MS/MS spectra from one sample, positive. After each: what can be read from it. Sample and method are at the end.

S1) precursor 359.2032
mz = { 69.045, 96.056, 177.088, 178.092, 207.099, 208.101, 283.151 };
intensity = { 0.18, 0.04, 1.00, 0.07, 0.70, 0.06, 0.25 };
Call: Ion formula C14H27N6O5+; adduct and structure open. Class: Organonitrogen compounds. tR 8.4 min.
Ranked candidates for C14H28N6O6 [M+H-H2O]+: COCN(CO)c1nc(N(COC)COC)nc(N(COC)COC)n1: 30%; something else: 70%
Annotated peaks: 283.151 C11H19N6O3+ (C3H8O2 lost); 207.099 C7H15N2O5+; 96.056 C4H6N3+; 69.045 C3H5N2+

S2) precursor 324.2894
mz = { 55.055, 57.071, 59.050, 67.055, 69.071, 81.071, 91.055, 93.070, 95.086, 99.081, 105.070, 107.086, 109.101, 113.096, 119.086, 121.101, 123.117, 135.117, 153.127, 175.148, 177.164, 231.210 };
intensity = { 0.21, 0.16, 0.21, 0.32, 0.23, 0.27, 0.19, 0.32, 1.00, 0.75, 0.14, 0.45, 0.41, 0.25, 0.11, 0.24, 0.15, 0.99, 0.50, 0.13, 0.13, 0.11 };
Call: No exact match. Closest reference: rosiptor, C=C1CCC2C(CN)C(C3(C)CCC(O)CC3CO)CCC12C ([M+H]+ 322.2741), shifted by +2.0157 (+H2). Ion C20H38NO2+, neutral C20H37NO2. The scaffold is a hypothesis. tR 12.2 min.
Annotated peaks: 177.164 C13H21+; 175.148 C13H19+; 135.117 C10H15+; 123.117 C9H15+; 121.101 C9H13+; 119.086 C9H11+; 109.101 C8H13+; 107.086 C8H11+; 105.070 C8H9+; 99.081 C6H11O+; 95.086 C7H11+; 93.070 C7H9+; 91.055 C7H7+; 81.071 C6H9+; 69.071 C5H9+; 67.055 C5H7+; 59.050 C3H7O+; 57.071 C4H9+; 55.055 C4H7+

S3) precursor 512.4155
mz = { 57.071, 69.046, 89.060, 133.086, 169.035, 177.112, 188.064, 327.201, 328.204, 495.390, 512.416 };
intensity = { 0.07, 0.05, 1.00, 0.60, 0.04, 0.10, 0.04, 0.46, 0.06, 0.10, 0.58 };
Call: Likely formula C26H54O8 ([M+NH4]+, ion C26H58NO8+). Class: Organooxygen compounds. tR 12.4 min.
Ranked candidates for C26H54O8 [M+NH4]+: Dodecylheptaglycol, CCCCCCCCCCCCOCCOCCOCCOCCOCCOCCOCCO: 30%; CCCCCCCCCCC(C)OCCOCCOCCOCCOCCOCCOCCO (in silico): 5%; something else: 65%
Annotated peaks: 512.416 C26H58NO8+ precursor; 495.390 C26H55O8+ (NH3 lost); 177.112 C8H17O4+; 169.035 C4H9O7+; 133.086 C6H13O3+; 89.060 C4H9O2+; 57.071 C4H9+

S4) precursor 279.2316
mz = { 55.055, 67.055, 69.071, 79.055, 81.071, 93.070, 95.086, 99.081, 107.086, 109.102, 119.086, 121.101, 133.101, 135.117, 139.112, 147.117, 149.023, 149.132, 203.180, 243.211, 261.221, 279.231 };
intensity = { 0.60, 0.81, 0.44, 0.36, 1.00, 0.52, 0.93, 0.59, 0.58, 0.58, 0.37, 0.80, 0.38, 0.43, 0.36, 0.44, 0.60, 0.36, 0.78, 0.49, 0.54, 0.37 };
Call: Ion formula C18H31O2+; adduct and structure open. Class: Fatty Acyls. tR 11.9 min.
Annotated peaks: 279.231 C18H31O2+ precursor; 261.221 C18H29O+ (H2O lost); 243.211 C18H27+ (2 H2O lost); 203.180 C15H23+ (C3H8O2 lost); 149.132 C11H17+; 147.117 C11H15+; 139.112 C9H15O+; 135.117 C10H15+; 133.101 C10H13+; 121.101 C9H13+; 119.086 C9H11+; 109.102 C8H13+; 107.086 C8H11+; 99.081 C6H11O+; 95.086 C7H11+; 93.070 C7H9+; 81.071 C6H9+; 79.055 C6H7+; 69.071 C5H9+; 67.055 C5H7+; 55.055 C4H7+

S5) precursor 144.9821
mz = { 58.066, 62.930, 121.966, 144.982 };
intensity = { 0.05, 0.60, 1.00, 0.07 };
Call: No confident match or formula. tR 10.8 min.

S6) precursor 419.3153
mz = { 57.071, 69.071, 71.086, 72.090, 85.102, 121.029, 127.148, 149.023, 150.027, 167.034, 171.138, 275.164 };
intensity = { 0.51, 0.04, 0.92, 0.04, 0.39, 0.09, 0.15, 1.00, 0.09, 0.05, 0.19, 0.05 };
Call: [M+H]+, C26H42O4, CC(C)CCCCCCOC(=O)c1ccccc1C(=O)OCCCCCCC(C)C, Diisononyl phthalate [level 2] Alternative with the same formula: Maxacalcitol (C=C1C(=CC=C2CCCC3(C)C2CCC3C(C)OCCC(C)(C)O)CC(O)CC1O). Belongs to Benzene and substituted derivatives. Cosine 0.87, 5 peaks. tR 12.9 min.
Annotated peaks: 149.023 C8H5O3+; 121.029 C7H5O2+; 85.102 C6H13+; 71.086 C5H11+; 57.071 C4H9+

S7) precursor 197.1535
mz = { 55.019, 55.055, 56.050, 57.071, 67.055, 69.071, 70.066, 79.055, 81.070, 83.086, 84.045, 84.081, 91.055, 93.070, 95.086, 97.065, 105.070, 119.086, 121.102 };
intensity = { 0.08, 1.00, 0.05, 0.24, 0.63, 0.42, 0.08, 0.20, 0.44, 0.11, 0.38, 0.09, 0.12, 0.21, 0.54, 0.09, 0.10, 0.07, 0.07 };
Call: Ion formula C12H21O2+; adduct and structure open. tR 8.7 min.
Annotated peaks: 121.102 C9H13+ (C3H8O2 lost); 119.086 C9H11+ (C3H10O2 lost); 105.070 C8H9+ (C4H12O2 lost); 97.065 C6H9O+; 95.086 C7H11+; 93.070 C7H9+; 91.055 C7H7+; 83.086 C6H11+; 81.070 C6H9+; 79.055 C6H7+; 69.071 C5H9+; 67.055 C5H7+; 57.071 C4H9+; 55.055 C4H7+; 55.019 C3H3O+

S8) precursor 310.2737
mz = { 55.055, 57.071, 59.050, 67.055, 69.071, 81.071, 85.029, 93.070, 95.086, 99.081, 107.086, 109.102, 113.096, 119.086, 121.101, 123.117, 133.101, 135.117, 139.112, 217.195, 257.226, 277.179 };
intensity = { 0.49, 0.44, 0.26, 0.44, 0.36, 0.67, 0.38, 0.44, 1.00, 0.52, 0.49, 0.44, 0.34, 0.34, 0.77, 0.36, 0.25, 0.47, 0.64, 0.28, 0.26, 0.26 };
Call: Likely formula C19H32O2 ([M+NH4]+, ion C19H36NO2+). tR 12.1 min.
Annotated peaks: 217.195 C16H25+ (C3H11NO2 lost); 139.112 C9H15O+; 135.117 C10H15+; 133.101 C10H13+; 123.117 C9H15+; 121.101 C9H13+; 119.086 C9H11+; 113.096 C7H13O+; 109.102 C8H13+; 107.086 C8H11+; 99.081 C6H11O+; 95.086 C7H11+; 93.070 C7H9+; 85.029 C4H5O2+; 81.071 C6H9+; 69.071 C5H9+; 67.055 C5H7+; 59.050 C3H7O+; 57.071 C4H9+; 55.055 C4H7+

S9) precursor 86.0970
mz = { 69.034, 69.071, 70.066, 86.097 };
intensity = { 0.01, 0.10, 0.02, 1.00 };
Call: Ion formula C5H12N+; adduct and structure open. tR 14.1 min.
Annotated peaks: 86.097 C5H12N+ precursor; 70.066 C4H8N+ (CH4 lost); 69.071 C5H9+ (NH3 lost)

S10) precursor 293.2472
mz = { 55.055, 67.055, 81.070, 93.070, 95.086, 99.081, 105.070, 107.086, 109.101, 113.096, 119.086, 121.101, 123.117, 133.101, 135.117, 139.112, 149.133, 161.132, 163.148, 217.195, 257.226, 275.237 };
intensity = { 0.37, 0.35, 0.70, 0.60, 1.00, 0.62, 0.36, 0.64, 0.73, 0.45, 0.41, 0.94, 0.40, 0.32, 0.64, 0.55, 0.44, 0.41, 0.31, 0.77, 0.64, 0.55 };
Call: Likely formula C19H32O2 ([M+H]+, ion C19H33O2+). tR 12.1 min.
Annotated peaks: 275.237 C19H31O+ (H2O lost); 217.195 C16H25+ (C3H8O2 lost); 163.148 C12H19+; 161.132 C12H17+; 149.133 C11H17+; 139.112 C9H15O+; 135.117 C10H15+; 133.101 C10H13+; 123.117 C9H15+; 121.101 C9H13+; 119.086 C9H11+; 113.096 C7H13O+; 109.101 C8H13+; 107.086 C8H11+; 105.070 C8H9+; 99.081 C6H11O+; 95.086 C7H11+; 93.070 C7H9+; 81.070 C6H9+; 67.055 C5H7+; 55.055 C4H7+

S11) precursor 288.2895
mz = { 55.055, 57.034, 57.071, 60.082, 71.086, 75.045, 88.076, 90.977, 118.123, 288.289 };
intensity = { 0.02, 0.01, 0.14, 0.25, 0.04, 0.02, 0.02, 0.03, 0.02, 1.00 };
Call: Ion formula C17H38NO2+; adduct and structure open. tR 11.3 min.
Annotated peaks: 288.289 C17H38NO2+ precursor; 118.123 C6H16NO+; 88.076 C4H10NO+; 75.045 C3H7O2+; 71.086 C5H11+; 60.082 C3H10N+; 57.071 C4H9+; 57.034 C3H5O+; 55.055 C4H7+

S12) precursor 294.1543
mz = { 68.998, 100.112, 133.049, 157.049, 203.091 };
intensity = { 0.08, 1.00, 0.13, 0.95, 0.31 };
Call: Ion formula C12H24NO7+; adduct and structure open. tR 7.8 min.
Annotated peaks: 203.091 C9H15O5+ (C3H9NO2 lost); 157.049 C7H9O4+; 133.049 C5H9O4+; 68.998 C3HO2+

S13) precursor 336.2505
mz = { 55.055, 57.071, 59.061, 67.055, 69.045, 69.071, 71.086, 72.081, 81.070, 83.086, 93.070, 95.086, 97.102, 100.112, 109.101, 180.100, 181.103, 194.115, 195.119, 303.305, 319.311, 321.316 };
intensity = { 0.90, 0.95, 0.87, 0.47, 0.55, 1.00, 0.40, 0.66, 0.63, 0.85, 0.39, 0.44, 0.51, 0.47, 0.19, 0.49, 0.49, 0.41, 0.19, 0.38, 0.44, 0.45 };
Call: Ion formula C18H35NNaO3+; adduct and structure open. Another ion of the same compound would help confirm this. tR 11.5 min.
Annotated peaks: 194.115 C9H17NNaO2+; 180.100 C8H15NNaO2+; 109.101 C8H13+; 100.112 C6H14N+; 97.102 C7H13+; 95.086 C7H11+; 93.070 C7H9+; 83.086 C6H11+; 81.070 C6H9+; 72.081 C4H10N+; 71.086 C5H11+; 69.071 C5H9+; 67.055 C5H7+; 57.071 C4H9+; 55.055 C4H7+

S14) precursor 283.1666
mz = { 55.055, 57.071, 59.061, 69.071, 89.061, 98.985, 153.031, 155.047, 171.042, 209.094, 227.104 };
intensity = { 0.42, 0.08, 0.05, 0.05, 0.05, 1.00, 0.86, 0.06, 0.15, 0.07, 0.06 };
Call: Likely formula C12H27O5P ([M+H]+, ion C12H28O5P+). Class: Organic phosphoric acids and derivatives. tR 10.3 min.
Ranked candidates for C12H27O5P [M+H]+: dibutyl 3-hydroxybutyl phosphate, CCCCOP(=O)(OCCCC)OCCC(C)O: 7%; CCCCOP(=O)(OCCCC)OCC(O)CC (in silico): 4%; something else: 89%
Annotated peaks: 227.104 C8H20O5P+ (C4H8 lost); 209.094 C8H18O4P+ (C4H10O lost); 171.042 C4H12O5P+; 155.047 C4H12O4P+; 153.031 C4H10O4P+; 98.985 H4O4P+; 89.061 C4H9O2+; 69.071 C5H9+; 57.071 C4H9+; 55.055 C4H7+

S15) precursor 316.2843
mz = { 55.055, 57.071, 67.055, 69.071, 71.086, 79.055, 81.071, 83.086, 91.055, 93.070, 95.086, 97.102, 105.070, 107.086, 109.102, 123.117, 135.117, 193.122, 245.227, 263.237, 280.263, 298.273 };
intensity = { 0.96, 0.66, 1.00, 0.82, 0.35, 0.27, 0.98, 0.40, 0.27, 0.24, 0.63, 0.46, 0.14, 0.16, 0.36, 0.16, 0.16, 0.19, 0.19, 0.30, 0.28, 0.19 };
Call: Ion formula C18H38NO3+; adduct and structure open. tR 11.4 min.
Annotated peaks: 280.263 C18H34NO+ (2 H2O lost); 263.237 C18H31O+ (2 H2O + NH3 lost); 245.227 C18H29+ (H9NO3 lost); 135.117 C10H15+; 123.117 C9H15+; 109.102 C8H13+; 107.086 C8H11+; 105.070 C8H9+; 97.102 C7H13+; 95.086 C7H11+; 93.070 C7H9+; 91.055 C7H7+; 83.086 C6H11+; 81.071 C6H9+; 79.055 C6H7+; 71.086 C5H11+; 69.071 C5H9+; 67.055 C5H7+; 57.071 C4H9+; 55.055 C4H7+

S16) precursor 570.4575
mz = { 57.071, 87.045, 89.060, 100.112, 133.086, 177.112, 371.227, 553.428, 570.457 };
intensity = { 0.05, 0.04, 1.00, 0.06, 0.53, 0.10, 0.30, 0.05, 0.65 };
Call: Likely formula C29H60O9 ([M+NH4]+, ion C29H64NO9+). Class: Organooxygen compounds. tR 12.7 min.
Ranked candidates for C29H60O9 [M+NH4]+: CCCCCCCCCCCC(C)OCCOCCOCCOCCOCCOCCOCCOCCO: 26%; CCCCCCCCCCCCCOCCOCCOCCOCCOCCOCCOCCOCCO: 14%; CCCCCCCCCCC(CC)OCCOCCOCCOCCOCCOCCOCCOCCO (in silico): 4%; CCCCCCC(CCCCCC)OCCOCCOCCOCCOCCOCCOCCOCCO (in silico): 3%; something else: 53%
Annotated peaks: 570.457 C29H64NO9+ precursor; 177.112 C8H17O4+; 133.086 C6H13O3+; 89.060 C4H9O2+; 87.045 C4H7O2+; 57.071 C4H9+

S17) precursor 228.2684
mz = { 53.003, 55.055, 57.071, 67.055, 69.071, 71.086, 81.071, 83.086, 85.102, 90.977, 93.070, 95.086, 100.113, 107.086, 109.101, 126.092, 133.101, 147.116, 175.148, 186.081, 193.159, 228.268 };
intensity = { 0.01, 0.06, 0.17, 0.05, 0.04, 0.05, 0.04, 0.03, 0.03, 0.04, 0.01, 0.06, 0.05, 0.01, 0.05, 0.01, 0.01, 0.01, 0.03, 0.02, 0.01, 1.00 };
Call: Ion formula C15H34N+; adduct and structure open. tR 11.6 min.
Annotated peaks: 228.268 C15H34N+ precursor; 85.102 C6H13+; 83.086 C6H11+; 71.086 C5H11+; 69.071 C5H9+; 57.071 C4H9+; 55.055 C4H7+

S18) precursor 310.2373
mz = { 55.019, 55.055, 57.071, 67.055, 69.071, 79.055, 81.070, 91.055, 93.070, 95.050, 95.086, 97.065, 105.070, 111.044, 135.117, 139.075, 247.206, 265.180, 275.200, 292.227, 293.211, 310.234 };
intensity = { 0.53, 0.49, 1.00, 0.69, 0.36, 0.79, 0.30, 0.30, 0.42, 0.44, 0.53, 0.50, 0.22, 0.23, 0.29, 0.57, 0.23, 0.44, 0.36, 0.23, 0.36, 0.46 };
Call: Ion formula C18H32NO3+; adduct and structure open. tR 11.6 min.
Annotated peaks: 293.211 C18H29O3+ (NH3 lost); 292.227 C18H30NO2+ (H2O lost); 265.180 C16H25O3+ (C2H7N lost); 247.206 C17H27O+ (CH5NO2 lost); 139.075 C8H11O2+; 135.117 C10H15+; 111.044 C6H7O2+; 105.070 C8H9+; 97.065 C6H9O+; 95.086 C7H11+; 95.050 C6H7O+; 93.070 C7H9+; 91.055 C7H7+; 81.070 C6H9+; 79.055 C6H7+; 69.071 C5H9+; 67.055 C5H7+; 57.071 C4H9+; 55.055 C4H7+; 55.019 C3H3O+

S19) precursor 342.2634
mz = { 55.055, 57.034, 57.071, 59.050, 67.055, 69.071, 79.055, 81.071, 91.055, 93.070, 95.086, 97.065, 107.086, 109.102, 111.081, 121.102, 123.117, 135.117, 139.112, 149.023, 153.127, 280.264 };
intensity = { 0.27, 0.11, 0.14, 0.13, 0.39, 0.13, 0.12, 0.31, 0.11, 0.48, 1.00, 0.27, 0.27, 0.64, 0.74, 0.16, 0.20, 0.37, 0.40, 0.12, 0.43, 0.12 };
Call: Likely formula C19H32O4 ([M+NH4]+, ion C19H36NO4+). tR 11.8 min.
Annotated peaks: 280.264 C18H34NO+ (CH2O3 lost); 153.127 C10H17O+; 139.112 C9H15O+; 135.117 C10H15+; 123.117 C9H15+; 121.102 C9H13+; 111.081 C7H11O+; 109.102 C8H13+; 107.086 C8H11+; 97.065 C6H9O+; 95.086 C7H11+; 93.070 C7H9+; 91.055 C7H7+; 81.071 C6H9+; 79.055 C6H7+; 69.071 C5H9+; 67.055 C5H7+; 59.050 C3H7O+; 57.071 C4H9+; 57.034 C3H5O+; 55.055 C4H7+

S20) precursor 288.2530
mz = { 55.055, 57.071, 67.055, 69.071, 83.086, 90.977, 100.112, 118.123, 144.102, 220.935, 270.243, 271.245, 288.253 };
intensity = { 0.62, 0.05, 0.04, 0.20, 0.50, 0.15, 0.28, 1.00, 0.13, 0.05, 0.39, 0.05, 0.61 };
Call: Likely formula C16H33NO3 ([M+H]+, ion C16H34NO3+). tR 11.1 min.
Annotated peaks: 288.253 C16H34NO3+ precursor; 270.243 C16H32NO2+ (H2O lost); 144.102 C7H14NO2+; 118.123 C6H16NO+; 100.112 C6H14N+; 83.086 C6H11+; 69.071 C5H9+; 67.055 C5H7+; 57.071 C4H9+; 55.055 C4H7+

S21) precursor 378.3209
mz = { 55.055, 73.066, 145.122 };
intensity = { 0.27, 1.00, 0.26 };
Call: Ion formula C20H44NO5+; adduct and structure open. tR 12.2 min.
Ranked candidates: 1,6,11,16,21-pentaoxacyclopentacosane, C1CCOCCCCOCCCCOCCCCOCCCCOC1 as [M+NH4]+: 49%; 4-[4-[4-[4-(4-aminobutoxy)butoxy]butoxy]butoxy]butan-1-ol, NCCCCOCCCCOCCCCOCCCCOCCCCO as [M+H]+: 6%; something else: 45%
Annotated peaks: 145.122 C8H17O2+; 73.066 C4H9O+; 55.055 C4H7+

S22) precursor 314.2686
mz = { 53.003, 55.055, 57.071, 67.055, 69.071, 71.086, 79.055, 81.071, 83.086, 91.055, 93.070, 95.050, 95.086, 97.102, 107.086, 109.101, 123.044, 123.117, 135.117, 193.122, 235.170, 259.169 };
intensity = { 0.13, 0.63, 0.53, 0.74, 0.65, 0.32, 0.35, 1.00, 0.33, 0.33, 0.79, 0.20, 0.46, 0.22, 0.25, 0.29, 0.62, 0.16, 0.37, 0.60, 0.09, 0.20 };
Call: Ion formula C18H36NO3+; adduct and structure open. tR 11.5 min.
Annotated peaks: 135.117 C10H15+; 123.117 C9H15+; 123.044 C7H7O2+; 109.101 C8H13+; 107.086 C8H11+; 97.102 C7H13+; 95.086 C7H11+; 95.050 C6H7O+; 93.070 C7H9+; 91.055 C7H7+; 83.086 C6H11+; 81.071 C6H9+; 79.055 C6H7+; 71.086 C5H11+; 69.071 C5H9+; 67.055 C5H7+; 57.071 C4H9+; 55.055 C4H7+; 53.003 C3HO+

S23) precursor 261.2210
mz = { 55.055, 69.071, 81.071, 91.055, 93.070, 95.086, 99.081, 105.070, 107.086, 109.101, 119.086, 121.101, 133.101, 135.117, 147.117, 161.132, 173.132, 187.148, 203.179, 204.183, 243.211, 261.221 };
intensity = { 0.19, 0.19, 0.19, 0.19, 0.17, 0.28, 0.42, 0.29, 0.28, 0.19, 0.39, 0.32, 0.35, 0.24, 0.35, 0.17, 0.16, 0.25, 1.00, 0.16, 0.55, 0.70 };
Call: Ion formula C18H29O+; adduct and structure open. tR 11.9 min.
Annotated peaks: 261.221 C18H29O+ precursor; 243.211 C18H27+ (H2O lost); 203.179 C15H23+ (C3H6O lost); 187.148 C14H19+ (C4H10O lost); 173.132 C13H17+ (C5H12O lost); 161.132 C12H17+; 147.117 C11H15+; 135.117 C10H15+; 133.101 C10H13+; 121.101 C9H13+; 119.086 C9H11+; 109.101 C8H13+; 107.086 C8H11+; 105.070 C8H9+; 99.081 C6H11O+; 95.086 C7H11+; 93.070 C7H9+; 91.055 C7H7+; 81.071 C6H9+; 69.071 C5H9+; 55.055 C4H7+

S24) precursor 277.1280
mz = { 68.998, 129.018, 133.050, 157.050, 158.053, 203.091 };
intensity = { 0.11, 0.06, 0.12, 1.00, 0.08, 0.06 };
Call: C12H20O7, seen as [M+H]+. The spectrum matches Triethyl citrate, CCOC(=O)CC(O)(CC(=O)OCC)C(=O)OCC (MSI level 2). Regioisomers cannot be ruled out by MS2. Compound class: Organic acids and derivatives > Carboxylic acids and derivatives. tR 7.7 min.
Annotated peaks: 203.091 C9H15O5+ (C3H6O2 lost); 157.050 C7H9O4+; 133.050 C5H9O4+; 129.018 C5H5O4+; 68.998 C3HO2+

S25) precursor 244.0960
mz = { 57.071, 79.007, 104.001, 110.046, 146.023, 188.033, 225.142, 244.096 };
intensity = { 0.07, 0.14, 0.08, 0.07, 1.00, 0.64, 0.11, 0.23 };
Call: Likely formula C9H14ClN5O ([M+H]+, ion C9H15ClN5O+). Class: Triazines. tR 8.1 min.
Ranked candidates for C9H14ClN5O [M+H]+: CC(=O)Nc1nc(Cl)nc(NC(C)(C)C)n1: 49%; CCC(C)Nc1nc(Cl)nc(NC(C)=O)n1: 7%; something else: 44%
Annotated peaks: 244.096 C9H15ClN5O+ precursor; 188.033 C5H7ClN5O+ (C4H8 lost); 57.071 C4H9+

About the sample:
Source given for the study: Water
Preparation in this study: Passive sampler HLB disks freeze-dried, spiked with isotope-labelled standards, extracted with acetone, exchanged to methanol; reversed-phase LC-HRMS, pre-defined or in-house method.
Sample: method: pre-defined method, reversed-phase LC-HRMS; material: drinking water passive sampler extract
Tags: Network
